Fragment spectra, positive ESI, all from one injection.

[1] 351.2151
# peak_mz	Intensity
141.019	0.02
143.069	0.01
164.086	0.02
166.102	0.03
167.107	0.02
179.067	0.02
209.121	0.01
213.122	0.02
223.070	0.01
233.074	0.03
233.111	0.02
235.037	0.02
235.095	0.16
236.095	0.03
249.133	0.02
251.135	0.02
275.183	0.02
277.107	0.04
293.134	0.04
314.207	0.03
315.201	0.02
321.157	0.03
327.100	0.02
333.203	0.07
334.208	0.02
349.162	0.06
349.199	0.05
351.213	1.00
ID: Unknown. RT 197 s.

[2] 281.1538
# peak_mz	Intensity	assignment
91.055	0.07	C7H7+
105.032	0.04
107.049	1.00	C7H7O+
107.082	0.06
108.053	0.05
109.096	0.05
121.065	0.12	C8H9O+
123.046	0.08
133.065	0.76	C9H9O+
133.101	0.05	C10H13+
134.072	0.16	C9H10O+•
135.117	0.08	C10H15+
147.082	0.31
148.085	0.08
161.097	0.18	C11H13O+
162.103	0.11	C11H14O+•
166.061	0.08
167.077	0.08
187.112	0.43	C13H15O+
188.119	0.05
200.063	0.04
225.103	0.07
227.126	0.10
245.107	0.05
263.147	0.05
264.161	0.05
265.155	0.04
281.153	0.81	precursor
ID: Composition C19H21O2+; not identified further. RT 199 s.

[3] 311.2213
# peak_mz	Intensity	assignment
99.041	0.16
123.080	0.21	C8H11O+
125.097	0.13
127.077	0.11
127.113	0.15	C8H15O+
135.116	0.15	C10H15+
147.117	0.11	C11H15+
149.057	0.15
150.098	0.11
151.110	0.14
155.107	0.38	C9H15O2+
165.126	0.13
175.154	0.12
189.125	0.30
193.156	0.34
207.134	0.14
211.168	1.00	C13H23O2+
212.169	0.17
215.176	0.16
233.188	0.12	C16H25O+
257.190	0.15	C18H25O+
275.199	0.29	C18H27O2+
291.193	0.21
293.212	0.78	C18H29O3+
294.212	0.28
295.192	0.17	C17H27O4+
309.209	0.17
311.219	0.49	precursor
ID: Composition C18H31O4+; not identified further. RT 220 s.

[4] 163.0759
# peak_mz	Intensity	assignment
80.947	0.03
105.034	0.64	C7H5O+
116.971	0.03
137.059	0.06	C8H9O2+
144.979	0.04
148.058	0.05
149.066	0.05
152.070	0.05
160.072	0.06
163.076	1.00	precursor
ID: C10H11O2+; most likely C10H10O2 as [M+H]+. No structure assigned. RT 228 s.
Possible structures for C10H10O2 [M+H]+ (probability): Allyl benzoate, C=CCOC(=O)c1ccccc1, p=33%; Benzoylacetone, CC(=O)CC(=O)c1ccccc1, p=11%; 1-(7-methoxycyclohepta-1,3,4,6-tetraen-1-yl)ethanone, COC1=CC=C=CC=C1C(C)=O, p=11%; none of these, p=45%

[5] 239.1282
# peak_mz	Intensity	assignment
105.033	0.31	C7H5O+
106.037	0.03
163.075	1.00	C10H11O2+
164.079	0.12
ID: C13H19O4+; most likely C13H18O4 as [M+H]+. No structure assigned. Likely class: Benzene and substituted derivatives. RT 233 s.
Possible structures for C13H18O4 [M+H]+ (probability): 1-(2-hydroxypropoxy)propan-2-yl benzoate, CC(O)COCC(C)OC(=O)c1ccccc1, p=30%; 3-(3-hydroxypropoxy)propyl benzoate, O=C(OCCCOCCCO)c1ccccc1, p=12%; 2-(2-hydroxypropoxy)propyl benzoate, CC(O)COC(C)COC(=O)c1ccccc1, p=6%; 1-(1-hydroxypropan-2-yloxy)propan-2-yl benzoate, CC(CO)OCC(C)OC(=O)c1ccccc1, p=6%; 2-(1-hydroxypropan-2-yloxy)propyl benzoate, CC(CO)OC(C)COC(=O)c1ccccc1, p=3%; none of these, p=43%

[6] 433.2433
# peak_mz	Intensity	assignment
83.087	0.05	C6H11+
97.102	0.11	C7H13+
99.080	0.02
125.096	0.22	C8H13O+
126.099	0.05
135.080	0.05	C9H11O+
143.104	0.03
149.067	0.02
171.101	0.08	C9H15O3+
175.094	0.02
189.113	0.29	C9H17O4+
190.120	0.05
192.089	0.02
227.129	0.58	C12H19O4+
228.135	0.11
241.137	0.02
245.139	1.00	C12H21O5+
246.113	0.02
246.143	0.17
259.157	0.05
397.227	0.12
398.230	0.04
415.188	0.05
415.231	0.42	C21H35O8+
416.131	0.02
416.235	0.12
431.202	0.03
431.246	0.03
ID: Best ion formula, uncertain: C21H37O9+. RT 249 s.

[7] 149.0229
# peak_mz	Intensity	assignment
77.042	0.06
105.033	0.67	C7H5O+
121.029	0.28	C7H5O2+
121.102	0.09
149.022	1.00	precursor
ID: Composition C8H5O3+; not identified further. RT 271 s.

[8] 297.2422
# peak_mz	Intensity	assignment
85.101	0.10	C6H13+
95.086	0.11	C7H11+
105.038	0.08
105.046	0.10
109.101	0.10	C8H13+
111.045	0.10	C6H7O2+
111.081	0.15	C7H11O+
123.117	0.14	C9H15+
126.100	0.08
135.118	0.19	C10H15+
167.099	0.11
177.163	0.13	C13H21+
181.122	0.08	C11H17O2+
183.147	0.20
193.061	0.08
193.158	0.10	C13H21O+
199.027	0.08
207.036	0.08
210.100	0.09
224.950	0.10
226.868	0.09
244.176	0.08
266.141	0.08
277.220	0.13
279.193	0.22
279.232	1.00	C18H31O2+
280.226	0.26
295.190	0.19
ID: Composition C18H33O3+; not identified further. RT 282 s.

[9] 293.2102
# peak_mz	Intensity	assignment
86.066	0.07
93.069	0.16	C7H9+
97.066	0.08	C6H9O+
105.071	0.09	C8H9+
107.084	0.08
109.102	0.13	C8H13+
119.086	0.12	C9H11+
121.101	0.13	C9H13+
125.059	0.09	C7H9O2+
125.097	0.08	C8H13O+
133.105	0.09
135.083	0.11
139.109	0.16
149.094	0.33
151.113	0.10	C10H15O+
161.138	0.09
175.146	0.11
223.198	0.09
230.094	0.08
231.085	0.12
232.131	0.08
235.043	0.10
248.213	0.08	C17H28O+•
257.191	0.10	C18H25O+
275.202	0.78	C18H27O2+
276.206	0.25
277.216	0.09
293.210	1.00	precursor
ID: Composition C18H29O3+; not identified further. RT 285 s.

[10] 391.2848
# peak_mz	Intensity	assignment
87.076	0.06
109.100	0.05
119.085	0.09
121.100	0.09
131.084	0.06
145.101	0.16	C11H13+
149.099	0.07
149.134	0.11	C11H17+
159.117	0.06
181.127	0.08
185.134	0.08
199.150	0.11
210.155	0.05
215.180	0.09	C16H23+
227.181	0.07	C17H23+
259.171	0.08	C17H23O2+
309.259	0.77	C23H33+
310.232	0.10
310.261	0.20
337.251	0.09	C24H33O+
353.267	0.06
355.262	0.93	C24H35O2+
356.271	0.14	C24H36O2+•
357.270	0.14
373.273	1.00	C24H37O3+
374.276	0.49
389.247	0.15
391.287	0.27	precursor
ID: C24H38O4, [M+H]+: 12-Ketolithocholic acid or an isomer (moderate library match). CC(CCC(=O)O)C1CCC2C3CCC4CC(O)CCC4(C)C3CC(=O)C12C. Compound class: Steroids and steroid derivatives. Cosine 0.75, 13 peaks. RT 296 s.

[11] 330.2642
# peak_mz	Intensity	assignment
93.070	0.06	C7H9+
99.083	0.05
105.034	0.07	C7H5O+
109.102	0.13	C8H13+
119.082	0.05
121.102	0.06	C9H13+
125.099	0.06
137.097	0.06	C9H13O+
139.112	0.10	C9H15O+
146.102	0.05
149.059	1.00	C9H9O2+
154.128	0.04
155.106	0.10	C9H15O2+
159.123	0.05
161.133	0.11	C12H17+
165.122	0.08
173.118	0.17	C9H17O3+
193.120	0.06
211.132	0.05
230.156	0.04
257.195	0.06
262.150	0.05
277.222	0.27
293.212	0.07
295.227	0.25	C18H31O3+
296.224	0.06	C17H30NO3+
311.187	0.05
313.238	0.12	C18H33O4+
ID: Composition C18H36NO4+; not identified further. RT 307 s.

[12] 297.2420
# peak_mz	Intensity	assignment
81.068	0.09
91.054	0.09	C7H7+
95.085	0.14	C7H11+
97.100	0.12	C7H13+
109.101	0.21	C8H13+
111.081	0.10	C7H11O+
121.100	0.18	C9H13+
123.116	0.16	C9H15+
125.094	0.17
127.111	0.25	C8H15O+
131.086	0.11	C10H11+
133.098	0.08
135.079	0.10
139.113	0.17	C9H15O+
147.120	0.11
149.097	0.10	C10H13O+
151.113	0.12	C10H15O+
161.132	0.09	C12H17+
165.127	0.10	C11H17O+
179.142	0.08	C12H19O+
261.221	0.12	C18H29O+
277.214	0.26
279.195	0.16
279.233	1.00	C18H31O2+
280.235	0.24
281.213	0.29	C17H29O3+
295.229	0.41
297.242	0.38	precursor
ID: Composition C18H33O3+; not identified further. RT 309 s.

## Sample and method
Organism or sample type: Homo sapiens
Acquired on: maXis
Preparation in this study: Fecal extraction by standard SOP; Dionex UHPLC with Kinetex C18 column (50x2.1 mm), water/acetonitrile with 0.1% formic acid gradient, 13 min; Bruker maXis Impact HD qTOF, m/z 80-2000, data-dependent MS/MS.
Material: feces
Title: Danone fermentation study
Keywords: fecal, fermentation, fermented foods
